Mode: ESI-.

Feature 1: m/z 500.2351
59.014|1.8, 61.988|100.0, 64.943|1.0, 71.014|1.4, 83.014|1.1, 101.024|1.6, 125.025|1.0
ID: The ion is best explained as C20H38NO13-. CE 27.5.

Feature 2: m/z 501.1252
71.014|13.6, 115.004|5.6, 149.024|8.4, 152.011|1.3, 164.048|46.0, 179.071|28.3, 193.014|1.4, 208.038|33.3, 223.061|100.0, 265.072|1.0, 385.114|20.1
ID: Likely formula C21H26O14 ([M-H]-, ion C21H25O14-). CE 27.5.
Peak assignments: 385.114: C17H21O10-; 223.061: C11H11O5-; 208.038: C10H8O5-•; 179.071: C10H11O3-; 164.048: C9H8O3-•; 149.024: C8H5O3-; 115.004: C4H3O4-; 71.014: C3H3O2-

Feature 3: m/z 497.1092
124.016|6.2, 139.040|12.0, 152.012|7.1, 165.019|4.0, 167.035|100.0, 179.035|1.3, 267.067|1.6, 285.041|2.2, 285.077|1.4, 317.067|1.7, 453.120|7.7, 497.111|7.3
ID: Likely formula C25H22O11 ([M-H]-, ion C25H21O11-). CE 27.5.
Peak assignments: 497.111: precursor; 453.120: C24H21O9-; 167.035: C8H7O4-; 165.019: C8H5O4-; 139.040: C7H7O3-

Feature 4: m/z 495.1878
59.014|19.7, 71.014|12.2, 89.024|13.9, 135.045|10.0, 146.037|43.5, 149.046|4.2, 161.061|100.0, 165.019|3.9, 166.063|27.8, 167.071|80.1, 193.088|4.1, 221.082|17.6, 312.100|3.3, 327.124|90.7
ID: Likely formula C24H32O11 ([M-H]-, ion C24H31O11-). CE 27.5.
Peak assignments: 327.124: C19H19O5-; 221.082: C12H13O4-; 193.088: C11H13O3-; 167.071: C9H11O3-; 166.063: C9H10O3-•; 161.061: C10H9O2-; 149.046: C5H9O5-; 146.037: C9H6O2-•; 135.045: C8H7O2-; 89.024: C3H5O3-; 71.014: C3H3O2-; 59.014: C2H3O2-

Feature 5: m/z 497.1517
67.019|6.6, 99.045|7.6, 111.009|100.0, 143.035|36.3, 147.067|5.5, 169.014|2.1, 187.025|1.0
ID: Tentative composition C19H29O15-. CE 27.5.
Peak assignments: 147.067: C6H11O4-; 143.035: C6H7O4-; 111.009: C5H3O3-; 99.045: C5H7O2-; 67.019: C4H3O-

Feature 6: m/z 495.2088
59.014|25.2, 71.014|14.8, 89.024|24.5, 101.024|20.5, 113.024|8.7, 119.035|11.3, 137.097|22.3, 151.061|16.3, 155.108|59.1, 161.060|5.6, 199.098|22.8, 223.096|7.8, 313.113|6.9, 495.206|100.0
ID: Likely formula C21H36O13 ([M-H]-, ion C21H35O13-). CE 27.5.
Peak assignments: 495.206: precursor; 199.098: C10H15O4-; 161.060: C10H9O2-; 155.108: C9H15O2-; 151.061: C5H11O5-; 137.097: C9H13O-; 119.035: C4H7O4-; 113.024: C5H5O3-; 101.024: C4H5O3-; 89.024: C3H5O3-; 71.014: C3H3O2-; 59.014: C2H3O2-

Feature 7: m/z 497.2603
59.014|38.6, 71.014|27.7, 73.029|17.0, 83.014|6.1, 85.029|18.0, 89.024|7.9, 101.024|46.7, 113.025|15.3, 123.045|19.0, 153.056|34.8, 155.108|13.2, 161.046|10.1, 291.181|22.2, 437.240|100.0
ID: The ion is C22H41O12-. CE 27.5.
Peak assignments: 437.240: C20H37O10-; 291.181: C14H27O6-; 161.046: C6H9O5-; 155.108: C9H15O2-; 153.056: C8H9O3-; 123.045: C7H7O2-; 113.025: C5H5O3-; 101.024: C4H5O3-; 89.024: C3H5O3-; 85.029: C4H5O2-; 83.014: C4H3O2-; 73.029: C3H5O2-; 71.014: C3H3O2-; 59.014: C2H3O2-

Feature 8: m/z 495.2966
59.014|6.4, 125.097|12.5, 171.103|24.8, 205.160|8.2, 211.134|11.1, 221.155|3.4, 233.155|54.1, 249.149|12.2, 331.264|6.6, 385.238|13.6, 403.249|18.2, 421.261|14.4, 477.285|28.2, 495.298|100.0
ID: The ion is C27H43O8-. CE 27.5.
Peak assignments: 495.298: precursor; 477.285: C27H41O7-; 421.261: C24H37O6-; 403.249: C24H35O5-; 385.238: C24H33O4-; 331.264: C22H35O2-; 249.149: C15H21O3-; 233.155: C15H21O2-; 221.155: C14H21O2-; 211.134: C12H19O3-; 205.160: C14H21O-; 171.103: C9H15O3-; 125.097: C8H13O-; 59.014: C2H3O2-

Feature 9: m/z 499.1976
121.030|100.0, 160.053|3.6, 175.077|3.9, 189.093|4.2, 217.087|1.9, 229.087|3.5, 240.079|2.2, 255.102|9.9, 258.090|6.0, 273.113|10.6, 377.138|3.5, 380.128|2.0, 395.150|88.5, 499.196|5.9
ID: Tentative composition C27H31O9-. CE 27.5.
Peak assignments: 499.196: precursor; 395.150: C23H23O6-; 273.113: C16H17O4-; 255.102: C16H15O3-; 189.093: C12H13O2-; 121.030: C7H5O2-

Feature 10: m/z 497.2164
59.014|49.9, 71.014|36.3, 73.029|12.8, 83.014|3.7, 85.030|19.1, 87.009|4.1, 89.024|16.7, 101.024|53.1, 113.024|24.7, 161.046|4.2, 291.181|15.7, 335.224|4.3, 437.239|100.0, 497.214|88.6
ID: Formula C22H38O10 ([M+Cl]-), rings plus double bonds: 4. No structure assigned. CE 27.5.
Peak assignments: 497.214: precursor; 437.239: C20H37O10-; 291.181: C14H27O6-; 161.046: C6H9O5-; 113.024: C5H5O3-; 101.024: C4H5O3-; 89.024: C3H5O3-; 87.009: C3H3O3-; 85.030: C4H5O2-; 73.029: C3H5O2-; 71.014: C3H3O2-; 59.014: C2H3O2-

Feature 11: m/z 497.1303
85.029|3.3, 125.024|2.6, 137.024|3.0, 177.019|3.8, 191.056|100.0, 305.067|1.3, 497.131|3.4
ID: Likely formula C22H26O13 ([M-H]-, ion C22H25O13-). CE 27.5.
Peak assignments: 497.131: precursor; 191.056: C7H11O6-

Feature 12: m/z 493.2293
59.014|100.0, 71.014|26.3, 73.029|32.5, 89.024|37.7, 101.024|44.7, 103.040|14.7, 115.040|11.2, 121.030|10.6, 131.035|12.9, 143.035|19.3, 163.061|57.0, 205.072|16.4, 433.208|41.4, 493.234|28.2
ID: The ion is C22H37O12-. CE 27.5.
Peak assignments: 493.234: precursor; 433.208: C20H33O10-; 205.072: C8H13O6-; 163.061: C6H11O5-; 143.035: C6H7O4-; 131.035: C5H7O4-; 121.030: C7H5O2-; 115.040: C5H7O3-; 103.040: C4H7O3-; 101.024: C4H5O3-; 89.024: C3H5O3-; 73.029: C3H5O2-; 71.014: C3H3O2-; 59.014: C2H3O2-

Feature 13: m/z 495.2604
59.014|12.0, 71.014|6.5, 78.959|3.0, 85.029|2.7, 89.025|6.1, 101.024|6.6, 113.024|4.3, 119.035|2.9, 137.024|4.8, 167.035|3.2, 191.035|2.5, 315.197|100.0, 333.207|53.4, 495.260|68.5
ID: Likely formula C26H40O9 ([M-H]-, ion C26H39O9-). CE 27.5.
Peak assignments: 495.260: precursor; 333.207: C20H29O4-; 315.197: C20H27O3-; 137.024: C7H5O3-; 113.024: C5H5O3-; 101.024: C4H5O3-; 89.025: C3H5O3-; 71.014: C3H3O2-; 59.014: C2H3O2-

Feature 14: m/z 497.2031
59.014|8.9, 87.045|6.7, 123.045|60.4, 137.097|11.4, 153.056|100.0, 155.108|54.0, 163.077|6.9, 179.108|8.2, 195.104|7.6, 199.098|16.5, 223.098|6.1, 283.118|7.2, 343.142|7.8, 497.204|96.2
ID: Likely formula C24H34O11 ([M-H]-, ion C24H33O11-). CE 27.5.
Peak assignments: 497.204: precursor; 283.118: C14H19O6-; 223.098: C12H15O4-; 199.098: C10H15O4-; 195.104: C11H15O3-; 179.108: C11H15O2-; 163.077: C10H11O2-; 155.108: C9H15O2-; 153.056: C8H9O3-; 137.097: C9H13O-; 123.045: C7H7O2-; 87.045: C4H7O2-; 59.014: C2H3O2-

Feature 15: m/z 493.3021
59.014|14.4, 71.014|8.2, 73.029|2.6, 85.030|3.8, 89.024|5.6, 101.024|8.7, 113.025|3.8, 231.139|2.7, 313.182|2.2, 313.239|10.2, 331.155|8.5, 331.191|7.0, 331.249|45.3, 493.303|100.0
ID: Likely formula C24H46O10 ([M-H]-, ion C24H45O10-). CE 27.5.
Peak assignments: 493.303: precursor; 331.249: C18H35O5-; 313.239: C18H33O4-; 231.139: C15H19O2-; 113.025: C5H5O3-; 101.024: C4H5O3-; 89.024: C3H5O3-; 85.030: C4H5O2-; 73.029: C3H5O2-; 71.014: C3H3O2-; 59.014: C2H3O2-

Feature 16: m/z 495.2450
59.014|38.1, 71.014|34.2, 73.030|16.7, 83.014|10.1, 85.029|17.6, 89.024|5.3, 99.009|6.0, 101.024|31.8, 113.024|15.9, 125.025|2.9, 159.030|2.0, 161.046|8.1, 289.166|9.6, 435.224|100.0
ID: The ion is C22H39O12-. CE 27.5.
Peak assignments: 435.224: C20H35O10-; 289.166: C14H25O6-; 161.046: C6H9O5-; 113.024: C5H5O3-; 101.024: C4H5O3-; 99.009: C4H3O3-; 89.024: C3H5O3-; 85.029: C4H5O2-; 83.014: C4H3O2-; 73.030: C3H5O2-; 71.014: C3H3O2-; 59.014: C2H3O2-

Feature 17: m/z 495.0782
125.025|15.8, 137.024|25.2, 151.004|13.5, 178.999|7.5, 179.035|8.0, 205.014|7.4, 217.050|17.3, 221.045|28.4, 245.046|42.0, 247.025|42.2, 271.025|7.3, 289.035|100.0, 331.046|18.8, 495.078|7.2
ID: Likely formula C21H20O14 ([M-H]-, ion C21H19O14-). CE 27.5.
Peak assignments: 495.078: precursor; 331.046: C16H11O8-; 289.035: C14H9O7-; 247.025: C12H7O6-; 245.046: C13H9O5-; 221.045: C11H9O5-; 217.050: C12H9O4-; 179.035: C9H7O4-; 137.024: C7H5O3-; 125.025: C6H5O3-

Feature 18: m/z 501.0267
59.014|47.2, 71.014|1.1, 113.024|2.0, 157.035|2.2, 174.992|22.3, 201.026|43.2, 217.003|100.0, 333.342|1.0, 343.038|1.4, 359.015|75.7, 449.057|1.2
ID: No confident match or formula. CE 27.5.

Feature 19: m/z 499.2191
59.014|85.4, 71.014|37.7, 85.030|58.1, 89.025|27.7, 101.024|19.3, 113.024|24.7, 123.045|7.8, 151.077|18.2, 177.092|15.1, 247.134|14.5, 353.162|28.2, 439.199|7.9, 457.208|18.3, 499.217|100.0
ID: Likely formula C24H36O11 ([M-H]-, ion C24H35O11-). CE 27.5.
Peak assignments: 499.217: precursor; 457.208: C22H33O10-; 353.162: C18H25O7-; 247.134: C15H19O3-; 177.092: C11H13O2-; 151.077: C9H11O2-; 123.045: C7H7O2-; 113.024: C5H5O3-; 101.024: C4H5O3-; 89.025: C3H5O3-; 85.030: C4H5O2-; 71.014: C3H3O2-; 59.014: C2H3O2-

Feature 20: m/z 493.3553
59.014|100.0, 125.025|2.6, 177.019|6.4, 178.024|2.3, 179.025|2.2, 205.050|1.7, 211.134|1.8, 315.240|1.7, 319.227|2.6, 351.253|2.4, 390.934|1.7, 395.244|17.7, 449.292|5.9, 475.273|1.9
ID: No confident match or formula. CE 27.5.

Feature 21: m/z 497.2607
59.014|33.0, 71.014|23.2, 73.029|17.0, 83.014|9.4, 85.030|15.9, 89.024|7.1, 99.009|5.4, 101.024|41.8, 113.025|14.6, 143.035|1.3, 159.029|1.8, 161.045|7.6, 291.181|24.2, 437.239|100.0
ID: Likely formula C20H38O10 ([M+CH3COO]-, ion C22H41O12-). CE 27.5.
Candidates for C20H38O10 [M+CH3COO]-, with the chance of each: CCCCCCCCOC1OC(COC2OC(C)C(O)C(O)C2O)C(O)C(O)C1O 9%; CCC(CCOC1OC(COC2OC(C)C(O)C(O)C2O)C(O)C(O)C1O)C(C)C (in silico) 5%; CCCCCCCCOC1OC(CO)C(O)C(OC2OC(C)C(O)C(O)C2O)C1O 4%; CCCCCCCCOC1OC(CO)C(OC2OC(C)C(O)C(O)C2O)C(O)C1O 4%; other 78%
Peak assignments: 437.239: C20H37O10-; 291.181: C14H27O6-; 161.045: C6H9O5-; 113.025: C5H5O3-; 101.024: C4H5O3-; 99.009: C4H3O3-; 89.024: C3H5O3-; 85.030: C4H5O2-; 83.014: C4H3O2-; 73.029: C3H5O2-; 71.014: C3H3O2-; 59.014: C2H3O2-

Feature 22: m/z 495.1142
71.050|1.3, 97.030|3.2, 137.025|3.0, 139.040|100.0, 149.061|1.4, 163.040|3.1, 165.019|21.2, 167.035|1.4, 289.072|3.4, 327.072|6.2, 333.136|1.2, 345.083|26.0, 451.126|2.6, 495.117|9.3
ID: Likely formula C22H24O13 ([M-H]-, ion C22H23O13-). CE 27.5.
Peak assignments: 495.117: precursor; 345.083: C14H17O10-; 327.072: C14H15O9-; 165.019: C8H5O4-; 139.040: C7H7O3-

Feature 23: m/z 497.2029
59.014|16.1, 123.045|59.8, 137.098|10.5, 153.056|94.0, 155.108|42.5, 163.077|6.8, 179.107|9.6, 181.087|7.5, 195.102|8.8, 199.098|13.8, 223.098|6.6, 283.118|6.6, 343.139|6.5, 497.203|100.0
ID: Likely formula C24H34O11 ([M-H]-, ion C24H33O11-). CE 27.5.
Peak assignments: 497.203: precursor; 343.139: C16H23O8-; 283.118: C14H19O6-; 223.098: C12H15O4-; 199.098: C10H15O4-; 195.102: C11H15O3-; 181.087: C10H13O3-; 179.107: C11H15O2-; 163.077: C10H11O2-; 155.108: C9H15O2-; 153.056: C8H9O3-; 137.098: C9H13O-; 123.045: C7H7O2-; 59.014: C2H3O2-

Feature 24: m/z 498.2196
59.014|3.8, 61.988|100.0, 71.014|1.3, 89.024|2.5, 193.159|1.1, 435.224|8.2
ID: Level 4: C20H36NO13-. CE 27.5.

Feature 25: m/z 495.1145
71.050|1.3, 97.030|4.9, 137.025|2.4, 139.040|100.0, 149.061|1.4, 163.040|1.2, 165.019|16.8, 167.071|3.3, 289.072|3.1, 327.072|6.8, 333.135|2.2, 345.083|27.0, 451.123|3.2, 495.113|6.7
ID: Likely formula C22H24O13 ([M-H]-, ion C22H23O13-). CE 27.5.
Peak assignments: 495.113: precursor; 345.083: C14H17O10-; 327.072: C14H15O9-; 165.019: C8H5O4-; 139.040: C7H7O3-; 97.030: C5H5O2-

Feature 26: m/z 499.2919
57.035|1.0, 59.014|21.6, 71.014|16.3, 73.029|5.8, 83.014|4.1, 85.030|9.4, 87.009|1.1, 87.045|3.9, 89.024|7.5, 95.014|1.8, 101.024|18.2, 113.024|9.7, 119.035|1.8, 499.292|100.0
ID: Likely formula C26H44O9 ([M-H]-, ion C26H43O9-). Likely class: Prenol lipids. CE 27.5.
Peak assignments: 499.292: precursor; 119.035: C4H7O4-; 113.024: C5H5O3-; 101.024: C4H5O3-; 95.014: C5H3O2-; 89.024: C3H5O3-; 87.045: C4H7O2-; 87.009: C3H3O3-; 85.030: C4H5O2-; 83.014: C4H3O2-; 73.029: C3H5O2-; 71.014: C3H3O2-; 59.014: C2H3O2-; 57.035: C3H5O-

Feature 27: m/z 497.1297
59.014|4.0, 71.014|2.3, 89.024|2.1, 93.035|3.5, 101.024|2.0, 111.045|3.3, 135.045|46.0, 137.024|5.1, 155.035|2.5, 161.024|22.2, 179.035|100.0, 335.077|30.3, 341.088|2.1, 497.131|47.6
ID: Level 3: related to the [M-H]- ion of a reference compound, O=C(C=Cc1ccc(O)c(O)c1)OC1C(O)C=CC(OC2OC(CO)C(O)C(O)C2O)C1O, with +CO (+27.9949 Da). Likely C22H26O13, observed as [M-H]-. Treat the relationship as a lead only. CE 27.5.
Peak assignments: 497.131: precursor; 179.035: C9H7O4-; 161.024: C9H5O3-; 155.035: C7H7O4-; 137.024: C7H5O3-; 135.045: C8H7O2-; 101.024: C4H5O3-; 71.014: C3H3O2-; 59.014: C2H3O2-

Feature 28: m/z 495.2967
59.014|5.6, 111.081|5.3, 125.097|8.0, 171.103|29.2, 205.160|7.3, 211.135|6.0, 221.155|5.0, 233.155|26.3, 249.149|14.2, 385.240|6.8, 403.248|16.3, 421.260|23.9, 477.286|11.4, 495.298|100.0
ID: The ion is C27H43O8-. CE 27.5.
Peak assignments: 495.298: precursor; 477.286: C27H41O7-; 421.260: C24H37O6-; 249.149: C15H21O3-; 233.155: C15H21O2-; 221.155: C14H21O2-; 211.135: C12H19O3-; 205.160: C14H21O-; 171.103: C9H15O3-; 125.097: C8H13O-; 111.081: C7H11O-; 59.014: C2H3O2-

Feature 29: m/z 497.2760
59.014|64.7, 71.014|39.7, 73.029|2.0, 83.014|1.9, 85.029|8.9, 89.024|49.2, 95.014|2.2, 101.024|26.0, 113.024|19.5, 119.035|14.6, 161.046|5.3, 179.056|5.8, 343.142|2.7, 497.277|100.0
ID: Tentative composition C26H41O9-. CE 27.5.
Peak assignments: 497.277: precursor; 179.056: C6H11O6-; 161.046: C6H9O5-; 119.035: C4H7O4-; 113.024: C5H5O3-; 101.024: C4H5O3-; 89.024: C3H5O3-; 85.029: C4H5O2-; 71.014: C3H3O2-; 59.014: C2H3O2-

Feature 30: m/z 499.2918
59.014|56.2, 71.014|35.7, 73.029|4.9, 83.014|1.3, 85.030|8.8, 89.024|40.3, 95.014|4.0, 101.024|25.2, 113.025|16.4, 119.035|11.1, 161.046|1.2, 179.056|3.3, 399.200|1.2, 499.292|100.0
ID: Likely formula C26H44O9 ([M-H]-, ion C26H43O9-). CE 27.5.
Peak assignments: 499.292: precursor; 179.056: C6H11O6-; 119.035: C4H7O4-; 113.025: C5H5O3-; 101.024: C4H5O3-; 95.014: C5H3O2-; 89.024: C3H5O3-; 85.030: C4H5O2-; 73.029: C3H5O2-; 71.014: C3H3O2-; 59.014: C2H3O2-

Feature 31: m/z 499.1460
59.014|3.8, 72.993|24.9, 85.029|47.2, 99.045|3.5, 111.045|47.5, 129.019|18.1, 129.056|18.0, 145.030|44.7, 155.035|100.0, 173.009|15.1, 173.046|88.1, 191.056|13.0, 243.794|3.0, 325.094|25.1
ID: The ion is C22H27O13-. CE 27.5.
Peak assignments: 325.094: C15H17O8-; 191.056: C7H11O6-; 173.046: C7H9O5-; 173.009: C6H5O6-; 155.035: C7H7O4-; 145.030: C9H5O2-; 129.056: C6H9O3-; 129.019: C5H5O4-; 111.045: C6H7O2-; 85.029: C4H5O2-; 72.993: C2HO3-

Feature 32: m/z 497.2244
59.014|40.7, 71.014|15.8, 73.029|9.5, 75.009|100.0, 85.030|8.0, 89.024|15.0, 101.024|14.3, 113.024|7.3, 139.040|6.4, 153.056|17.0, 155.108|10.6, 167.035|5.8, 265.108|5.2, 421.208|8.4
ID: Tentative composition C21H37O13-. CE 27.5.
Peak assignments: 421.208: C19H33O10-; 265.108: C14H17O5-; 167.035: C8H7O4-; 155.108: C9H15O2-; 153.056: C8H9O3-; 139.040: C7H7O3-; 113.024: C5H5O3-; 101.024: C4H5O3-; 89.024: C3H5O3-; 85.030: C4H5O2-; 75.009: C2H3O3-; 73.029: C3H5O2-; 71.014: C3H3O2-; 59.014: C2H3O2-

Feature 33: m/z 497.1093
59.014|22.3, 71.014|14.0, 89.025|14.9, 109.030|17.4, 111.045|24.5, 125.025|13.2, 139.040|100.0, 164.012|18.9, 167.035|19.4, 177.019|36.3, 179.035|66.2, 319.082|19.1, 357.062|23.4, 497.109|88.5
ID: Tentative composition C25H21O11-. CE 27.5.
Peak assignments: 497.109: precursor; 357.062: C18H13O8-; 319.082: C16H15O7-; 179.035: C9H7O4-; 177.019: C9H5O4-; 167.035: C8H7O4-; 139.040: C7H7O3-; 125.025: C6H5O3-; 111.045: C6H7O2-; 109.030: C6H5O2-; 89.025: C3H5O3-; 71.014: C3H3O2-; 59.014: C2H3O2-

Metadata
Study organism: Taxus wallichiana var. chinensis
Mass spectrometer: Q Exactive
Dataset: Reference metabolome of Taxus wallichiana var. chinensis, several tissues, redundant spectra removed
